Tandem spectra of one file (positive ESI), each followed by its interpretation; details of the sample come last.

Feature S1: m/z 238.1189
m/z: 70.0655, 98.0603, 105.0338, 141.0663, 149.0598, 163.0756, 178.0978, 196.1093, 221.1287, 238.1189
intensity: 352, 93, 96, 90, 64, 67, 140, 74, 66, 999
ion: C4H8N+ loss of C7H8N2O3, C5H8NO+ loss of C6H8N2O2, C7H5O+ loss of C4H11N3O2, C6H9N2O2+ loss of C5H7NO, C9H9O2+ loss of C2H7N3O, C10H11O2+ loss of CH5N3O, C9H12N3O+ loss of C2H4O2, C9H14N3O2+ loss of C2H2O, -, C11H16N3O3+ precursor
Ion formula C11H16N3O3+; adduct and structure open. Observed at 2.0 min.

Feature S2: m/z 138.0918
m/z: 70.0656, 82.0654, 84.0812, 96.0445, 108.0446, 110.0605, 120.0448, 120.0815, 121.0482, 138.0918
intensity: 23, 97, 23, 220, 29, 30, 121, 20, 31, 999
ion: C4H8N+ loss of C4H4O, C5H8N+ loss of C3H4O, C5H10N+ loss of C3H2O, C5H6NO+ loss of C3H6, C6H6NO+ loss of C2H6, C6H8NO+ loss of C2H4, -, C8H10N+ loss of H2O, -, C8H12NO+ precursor
Ion formula C8H12NO+; adduct and structure open. Observed at 2.0 min.

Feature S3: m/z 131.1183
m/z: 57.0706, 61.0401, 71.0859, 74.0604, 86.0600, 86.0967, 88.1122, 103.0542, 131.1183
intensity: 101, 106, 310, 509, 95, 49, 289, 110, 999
ion: C4H9+ loss of C2H6N2O, -, C5H11+ loss of CH4N2O, C3H8NO+ loss of C3H7N, C4H8NO+ loss of C2H7N, C5H12N+ loss of CH3NO, C5H14N+ loss of HNCO, -, C6H15N2O+ precursor
Likely formula C6H14N2O ([M+H]+, ion C6H15N2O+). Observed at 2.3 min.
Ranked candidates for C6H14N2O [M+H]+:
  pentylurea, CCCCCNC(N)=O 0.21
  3-methylbutylurea, CC(C)CCNC(N)=O 0.04
  not listed 0.75

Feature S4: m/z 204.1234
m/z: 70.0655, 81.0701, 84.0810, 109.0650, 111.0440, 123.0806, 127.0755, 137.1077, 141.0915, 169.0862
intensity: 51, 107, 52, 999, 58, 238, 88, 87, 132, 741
ion: -, C6H9+ loss of C3H9NO4, -, C7H9O+ loss of C2H9NO3, C6H7O2+ loss of C3H11NO2, C8H11O+ loss of CH7NO3, C7H11O2+ loss of C2H7NO2, -, C8H13O2+ loss of CH5NO2, C9H13O3+ loss of H2O + NH3
Ion formula C9H18NO4+; adduct and structure open. Observed at 2.3 min.

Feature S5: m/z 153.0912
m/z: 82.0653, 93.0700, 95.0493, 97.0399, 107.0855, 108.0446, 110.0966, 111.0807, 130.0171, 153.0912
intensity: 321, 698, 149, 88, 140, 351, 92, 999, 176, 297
ion: -, C7H9+ loss of C2H4O2, C6H7O+ loss of C3H6O, -, C8H11+ loss of CH2O2, -, -, C7H11O+ loss of C2H2O, -, C9H13O2+ precursor
Ion formula C9H13O2+; adduct and structure open. Observed at 2.6 min.

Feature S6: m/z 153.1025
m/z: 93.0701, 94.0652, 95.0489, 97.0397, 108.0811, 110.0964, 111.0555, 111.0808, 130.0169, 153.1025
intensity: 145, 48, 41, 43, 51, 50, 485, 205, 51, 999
ion: C7H9+ loss of CH4N2O, C6H8N+ loss of C2H5NO, C6H7O+ loss of C2H6N2, C4H5N2O+ loss of C4H8, C7H10N+ loss of CH3NO, C7H12N+ loss of HNCO, C5H7N2O+ loss of C3H6, C7H11O+ loss of CH2N2, -, C8H13N2O+ precursor
Ion formula C8H13N2O+; adduct and structure open. Observed at 2.4 min.

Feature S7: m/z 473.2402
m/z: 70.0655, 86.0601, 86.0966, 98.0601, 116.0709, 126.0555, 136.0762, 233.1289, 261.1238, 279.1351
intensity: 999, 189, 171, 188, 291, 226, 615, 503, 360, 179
ion: C4H8N+, C4H8NO+, C5H12N+, C5H8NO+, C5H10NO2+, C6H8NO2+, C8H10NO+, C13H17N2O2+, C14H17N2O3+, C14H19N2O4+ loss of C10H14N2O2
Likely formula C24H32N4O6 ([M+H]+, ion C24H33N4O6+). Observed at 2.2 min.
Ranked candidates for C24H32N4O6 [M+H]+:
  O=C(O)C1CCCN1C(=O)C(Cc1ccc(O)cc1)NC(=O)C1CCCN1C(=O)C1CCCN1 (in silico) 0.13
  not listed 0.87

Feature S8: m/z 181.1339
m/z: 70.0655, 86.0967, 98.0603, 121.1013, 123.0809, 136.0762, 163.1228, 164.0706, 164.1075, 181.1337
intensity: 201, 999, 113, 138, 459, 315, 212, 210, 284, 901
ion: C4H8N+ loss of C6H9NO, C5H12N+ loss of C5H5NO, C5H8NO+ loss of C5H9N, C9H13+ loss of CH4N2O, C8H11O+ loss of C2H6N2, C8H10NO+ loss of C2H7N, C10H15N2+ loss of H2O, -, C10H14NO+ loss of NH3, C10H17N2O+ precursor
Ion formula C10H17N2O+; adduct and structure open. Observed at 2.3 min.

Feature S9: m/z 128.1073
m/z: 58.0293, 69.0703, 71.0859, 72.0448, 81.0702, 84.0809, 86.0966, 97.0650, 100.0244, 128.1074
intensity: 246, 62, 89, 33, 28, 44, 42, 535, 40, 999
ion: C2H4NO+ loss of C5H10, C5H9+ loss of C2H5NO, C5H11+ loss of C2H3NO, C3H6NO+ loss of C4H8, C6H9+ loss of CH5NO, C5H10N+ loss of C2H4O, C5H12N+ loss of C2H2O, C6H9O+ loss of CH5N, -, C7H14NO+ precursor
Ion formula C7H14NO+; adduct and structure open. Observed at 2.4 min.

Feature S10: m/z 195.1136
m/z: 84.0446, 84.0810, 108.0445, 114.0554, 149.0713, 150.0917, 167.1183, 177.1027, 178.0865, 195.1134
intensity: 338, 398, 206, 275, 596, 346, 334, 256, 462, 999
ion: C4H6NO+ loss of C6H9NO, C5H10N+ loss of C5H5NO2, C6H6NO+ loss of C4H9NO, C5H8NO2+ loss of C5H7N, C8H9N2O+ loss of C2H6O, C9H12NO+ loss of CH3NO, C9H15N2O+ loss of CO, C10H13N2O+ loss of H2O, C10H12NO2+ loss of NH3, C10H15N2O2+ precursor
Ion formula C10H15N2O2+; adduct and structure open. Observed at 2.2 min.

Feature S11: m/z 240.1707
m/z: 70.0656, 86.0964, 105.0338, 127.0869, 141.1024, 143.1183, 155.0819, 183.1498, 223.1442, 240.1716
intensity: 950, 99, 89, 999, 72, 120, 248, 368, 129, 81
ion: C4H8N+ loss of C8H14N2O2, C5H12N+ loss of C7H10N2O2, C7H5O+ loss of C5H17N3O, C6H11N2O+ loss of C6H11NO, C7H13N2O+ loss of C5H9NO, C7H15N2O+ loss of C5H7NO, C7H11N2O2+ loss of C5H11N, C10H19N2O+ loss of C2H3NO, C12H19N2O2+ loss of NH3, C12H22N3O2+ precursor
Ion formula C12H22N3O2+; adduct and structure open. Likely class: Carboxylic acids and derivatives. Observed at 2.3 min.

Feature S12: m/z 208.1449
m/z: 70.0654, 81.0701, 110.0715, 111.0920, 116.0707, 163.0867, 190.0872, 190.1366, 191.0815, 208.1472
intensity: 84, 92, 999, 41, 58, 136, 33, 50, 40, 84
ion: C4H8N+ loss of C7H10N2O, C6H9+ loss of C5H9N3O, C5H8N3+ loss of C6H10O, C6H11N2+ loss of C5H7NO, -, C9H11N2O+ loss of C2H7N, -, -, -, C11H18N3O+ precursor
Likely formula C11H17N3O ([M+H]+, ion C11H18N3O+). Observed at 2.5 min.

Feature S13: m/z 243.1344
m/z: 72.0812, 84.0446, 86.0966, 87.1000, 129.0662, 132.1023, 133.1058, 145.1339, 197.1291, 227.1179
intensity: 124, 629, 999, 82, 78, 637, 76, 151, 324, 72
ion: C4H10N+ loss of C7H9NO4, C4H6NO+ loss of C7H13NO3, C5H12N+ loss of C6H7NO4, -, C5H9N2O2+ loss of C6H10O2, C6H14NO2+ loss of C5H5NO2, -, C7H17N2O+ loss of C4H2O3, C10H17N2O2+ loss of CH2O2, -
Likely formula C11H18N2O4 ([M+H]+, ion C11H19N2O4+). Observed at 2.3 min.
Ranked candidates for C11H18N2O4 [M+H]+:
  Pyroglutamylleucine, CC(C)CC(NC(=O)C1CCC(=O)N1)C(=O)O 0.13
  CC(C)CC1NC(=O)C(CCC(=O)O)NC1=O 0.03
  not listed 0.84

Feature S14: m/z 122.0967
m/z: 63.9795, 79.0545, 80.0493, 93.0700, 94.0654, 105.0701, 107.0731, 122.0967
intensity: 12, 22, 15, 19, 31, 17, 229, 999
ion: -, C6H7+ loss of C2H5N, C5H6N+ loss of C3H6, C7H9+ loss of CH3N, C6H8N+ loss of C2H4, C8H9+ loss of NH3, C7H9N+•, C8H12N+ precursor
Ion formula C8H12N+; adduct and structure open. Observed at 2.2 min.

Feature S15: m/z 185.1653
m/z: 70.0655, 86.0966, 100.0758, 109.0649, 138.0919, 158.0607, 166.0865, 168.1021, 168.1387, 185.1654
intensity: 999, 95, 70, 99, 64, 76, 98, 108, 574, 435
ion: C4H8N+ loss of C6H13NO, C5H12N+ loss of C5H9NO, C5H10NO+ loss of C5H11N, -, -, -, -, -, C10H18NO+ loss of NH3, C10H21N2O+ precursor
Ion formula C10H21N2O+; adduct and structure open. Observed at 2.1 min.

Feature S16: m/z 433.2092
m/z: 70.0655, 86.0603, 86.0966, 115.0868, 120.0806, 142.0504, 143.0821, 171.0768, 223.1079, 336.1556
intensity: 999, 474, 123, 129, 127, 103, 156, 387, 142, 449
ion: C4H8N+, C4H8NO+, C5H12N+, C5H11N2O+, C8H10N+, C6H8NO3+, C6H11N2O2+, C7H11N2O3+, C11H15N2O3+, C16H22N3O5+ loss of C5H7NO
Likely formula C21H28N4O6 ([M+H]+, ion C21H29N4O6+). Observed at 2.1 min.
Ranked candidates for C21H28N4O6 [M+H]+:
  O=C(CNC(=O)C1CC(O)CN1C(=O)C1CCCN1)NC(Cc1ccccc1)C(=O)O (in silico) 0.21
  not listed 0.79

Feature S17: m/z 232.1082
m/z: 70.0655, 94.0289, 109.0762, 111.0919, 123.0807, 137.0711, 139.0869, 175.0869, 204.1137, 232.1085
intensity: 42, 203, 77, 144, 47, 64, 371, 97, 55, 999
ion: C4H8N+ loss of C8H6N2O2, C5H4NO+ loss of C7H10N2O, C6H9N2+ loss of C6H5NO2, C6H11N2+ loss of C6H3NO2, C8H11O+ loss of C4H3N3O, C7H9N2O+ loss of C5H5NO, C7H11N2O+ loss of C5H3NO, C10H11N2O+ loss of C2H3NO, C11H14N3O+ loss of CO, C12H14N3O2+ precursor
Likely formula C12H13N3O2 ([M+H]+, ion C12H14N3O2+). Observed at 2.4 min.

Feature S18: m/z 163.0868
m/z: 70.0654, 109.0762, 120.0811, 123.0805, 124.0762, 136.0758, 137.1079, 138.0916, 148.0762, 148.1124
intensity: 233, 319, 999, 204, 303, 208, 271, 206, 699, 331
ion: C4H8N+ loss of C5H3NO, C6H9N2+ loss of C3H2O, C8H10N+ loss of HNCO, C8H11O+ loss of CN2, C7H10NO+ loss of C2HN, C8H10NO+ loss of HCN, -, -, -, -
Ion formula C9H11N2O+; adduct and structure open. Observed at 2.3 min.

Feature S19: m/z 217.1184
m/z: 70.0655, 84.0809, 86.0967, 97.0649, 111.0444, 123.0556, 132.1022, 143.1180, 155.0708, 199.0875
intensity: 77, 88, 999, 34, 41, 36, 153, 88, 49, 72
ion: C4H8N+ loss of C5H9NO4, C5H10N+ loss of C4H7NO4, C5H12N+ loss of C4H5NO4, -, C6H7O2+ loss of C3H10N2O2, -, C6H14NO2+ loss of C3H3NO2, C7H15N2O+ loss of C2H2O3, C8H11O3+ loss of CH6N2O, -
Likely formula C9H16N2O4 ([M+H]+, ion C9H17N2O4+). Likely class: Carboxylic acids and derivatives. Observed at 1.9 min.
Ranked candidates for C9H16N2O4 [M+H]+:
  2-[(2-formamidoacetyl)amino]-4-methylpentanoic acid, CC(C)CC(NC(=O)CNC=O)C(=O)O 0.18
  not listed 0.82

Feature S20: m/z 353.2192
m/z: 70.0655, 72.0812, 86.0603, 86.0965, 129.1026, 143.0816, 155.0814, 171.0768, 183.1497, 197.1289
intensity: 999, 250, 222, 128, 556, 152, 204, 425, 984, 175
ion: C4H8N+, C4H10N+, C4H8NO+, C5H12N+, C6H13N2O+, C6H11N2O2+, C7H11N2O2+ loss of C10H18N2O2, C7H11N2O3+ loss of C10H18N2O, C10H19N2O+ loss of C7H10N2O3, C10H17N2O2+ loss of C7H12N2O2
Likely formula C17H28N4O4 ([M+H]+, ion C17H29N4O4+). Observed at 2.5 min.

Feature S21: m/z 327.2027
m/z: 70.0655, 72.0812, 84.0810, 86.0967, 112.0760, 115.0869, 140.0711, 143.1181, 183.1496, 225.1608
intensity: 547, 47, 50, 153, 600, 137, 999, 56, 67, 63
ion: C4H8N+, C4H10N+, C5H10N+, C5H12N+, C6H10NO+, C5H11N2O+, C7H10NO2+ loss of C8H17N3O2, C7H15N2O+ loss of C8H12N2O3, C10H19N2O+ loss of C5H8N2O3, C12H21N2O2+ loss of C3H6N2O2
Likely formula C15H26N4O4 ([M+H]+, ion C15H27N4O4+). Likely class: Polypeptides. Observed at 2.1 min.

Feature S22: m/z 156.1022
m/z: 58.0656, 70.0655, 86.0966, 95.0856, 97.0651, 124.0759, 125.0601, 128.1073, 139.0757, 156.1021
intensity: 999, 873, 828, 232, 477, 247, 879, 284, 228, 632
ion: C3H8N+ loss of C5H6O2, C4H8N+ loss of C4H6O2, C5H12N+ loss of C3H2O2, C7H11+ loss of CH3NO2, C6H9O+ loss of C2H5NO, C7H10NO+ loss of CH4O, C7H9O2+ loss of CH5N, C7H14NO+ loss of CO, C8H11O2+ loss of NH3, C8H14NO2+ precursor
Ion formula C8H14NO2+; adduct and structure open. Observed at 2.0 min.

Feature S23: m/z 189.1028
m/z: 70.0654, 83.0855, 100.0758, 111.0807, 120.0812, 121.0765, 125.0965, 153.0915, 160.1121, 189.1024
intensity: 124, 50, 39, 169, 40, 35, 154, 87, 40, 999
ion: C4H8N+ loss of C7H5NO, -, C5H10NO+ loss of C6H3N, C7H11O+ loss of C4H2N2, C8H10N+ loss of C3H3NO, C7H9N2+ loss of C4H4O, -, -, -, C11H13N2O+ precursor
Ion formula C11H13N2O+; adduct and structure open. Observed at 1.9 min.

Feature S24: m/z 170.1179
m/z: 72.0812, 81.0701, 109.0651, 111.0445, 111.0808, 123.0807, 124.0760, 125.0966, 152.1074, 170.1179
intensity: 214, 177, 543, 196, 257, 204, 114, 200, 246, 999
ion: C4H10N+ loss of C5H6O2, C6H9+ loss of C3H7NO2, C7H9O+ loss of C2H7NO, C6H7O2+ loss of C3H9N, C7H11O+ loss of C2H5NO, C8H11O+ loss of CH5NO, C7H10NO+ loss of C2H6O, C8H13O+ loss of CH3NO, C9H14NO+ loss of H2O, C9H16NO2+ precursor
Ion formula C9H16NO2+; adduct and structure open. Observed at 2.0 min.

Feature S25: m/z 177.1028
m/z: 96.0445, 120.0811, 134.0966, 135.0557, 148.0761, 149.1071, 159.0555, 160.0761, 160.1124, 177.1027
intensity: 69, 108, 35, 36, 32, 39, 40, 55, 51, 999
ion: C5H6NO+ loss of C5H7N, C8H10N+ loss of C2H3NO, C9H12N+ loss of HNCO, C7H7N2O+ loss of C3H6, C9H10NO+ loss of CH3N, C9H13N2+ loss of CO, -, C10H10NO+ loss of NH3, -, C10H13N2O+ precursor
Ion formula C10H13N2O+; adduct and structure open. Observed at 2.0 min.

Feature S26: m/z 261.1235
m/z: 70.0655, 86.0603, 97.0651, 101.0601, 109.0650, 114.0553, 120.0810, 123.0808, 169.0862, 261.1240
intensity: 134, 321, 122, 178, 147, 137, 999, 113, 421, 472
ion: C4H8N+ loss of C10H9NO3, C4H8NO+ loss of C10H9NO2, C6H9O+ loss of C8H8N2O2, C5H9O2+ loss of C9H8N2O, C7H9O+ loss of C7H8N2O2, C5H8NO2+ loss of C9H9NO, C8H10N+ loss of C6H7NO3, C8H11O+ loss of C6H6N2O2, C9H13O3+ loss of C5H4N2, C14H17N2O3+ precursor
Ion formula C14H17N2O3+; adduct and structure open. Likely class: Carboxylic acids and derivatives. Observed at 2.3 min.

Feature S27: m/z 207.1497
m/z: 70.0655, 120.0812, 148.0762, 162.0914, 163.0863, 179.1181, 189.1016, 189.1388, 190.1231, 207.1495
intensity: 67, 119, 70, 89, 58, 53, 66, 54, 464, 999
ion: C4H8N+ loss of C8H11NO, C8H10N+ loss of C4H9NO, C9H10NO+ loss of C3H9N, C10H12NO+ loss of C2H7N, C9H11N2O+ loss of C3H8, C10H15N2O+ loss of C2H4, -, C12H17N2+ loss of H2O, C12H16NO+ loss of NH3, C12H19N2O+ precursor
Ion formula C12H19N2O+; adduct and structure open. Observed at 2.2 min.

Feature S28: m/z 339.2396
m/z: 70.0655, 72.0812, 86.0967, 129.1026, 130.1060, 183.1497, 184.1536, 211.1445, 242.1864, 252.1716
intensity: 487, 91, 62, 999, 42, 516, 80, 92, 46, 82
ion: C4H8N+, C4H10N+, C5H12N+, C6H13N2O+, -, C10H19N2O+ loss of C7H12N2O2, -, C11H19N2O2+ loss of C6H12N2O, C12H24N3O2+ loss of C5H7NO, C13H22N3O2+ loss of C4H9NO
Likely formula C17H30N4O3 ([M+H]+, ion C17H31N4O3+). Likely class: Carboxylic acids and derivatives. Observed at 2.2 min.

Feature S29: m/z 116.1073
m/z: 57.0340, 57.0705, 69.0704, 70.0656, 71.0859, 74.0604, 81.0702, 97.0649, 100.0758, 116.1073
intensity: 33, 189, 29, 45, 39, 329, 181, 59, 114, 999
ion: C3H5O+ loss of C3H9N, C4H9+ loss of C2H5NO, C5H9+ loss of CH5NO, C4H8N+ loss of C2H6O, C5H11+ loss of CH3NO, C3H8NO+ loss of C3H6, C6H9+ loss of H2O + NH3, -, C5H10NO+ loss of CH4, C6H14NO+ precursor
Ion formula C6H14NO+; adduct and structure open. Observed at 2.2 min.

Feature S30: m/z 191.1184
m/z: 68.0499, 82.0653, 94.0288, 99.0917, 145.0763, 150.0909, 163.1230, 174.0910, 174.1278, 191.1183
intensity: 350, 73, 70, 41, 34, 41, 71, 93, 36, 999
ion: C4H6N+ loss of C7H9NO, C5H8N+ loss of C6H7NO, C5H4NO+ loss of C6H11N, C5H11N2+ loss of C6H4O, C9H9N2+ loss of C2H6O, C9H12NO+ loss of C2H3N, C10H15N2+ loss of CO, C11H12NO+ loss of NH3, -, C11H15N2O+ precursor
Ion formula C11H15N2O+; adduct and structure open. Observed at 2.5 min.

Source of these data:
Species: Homo sapiens
Instrument: Q Exactive
Preparation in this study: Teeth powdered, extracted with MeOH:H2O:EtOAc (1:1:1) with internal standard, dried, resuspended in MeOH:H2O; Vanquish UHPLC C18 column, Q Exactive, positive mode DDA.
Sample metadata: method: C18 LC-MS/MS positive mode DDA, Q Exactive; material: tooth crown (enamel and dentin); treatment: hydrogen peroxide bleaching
Project: phase 3 300 human teeth samples
Tags: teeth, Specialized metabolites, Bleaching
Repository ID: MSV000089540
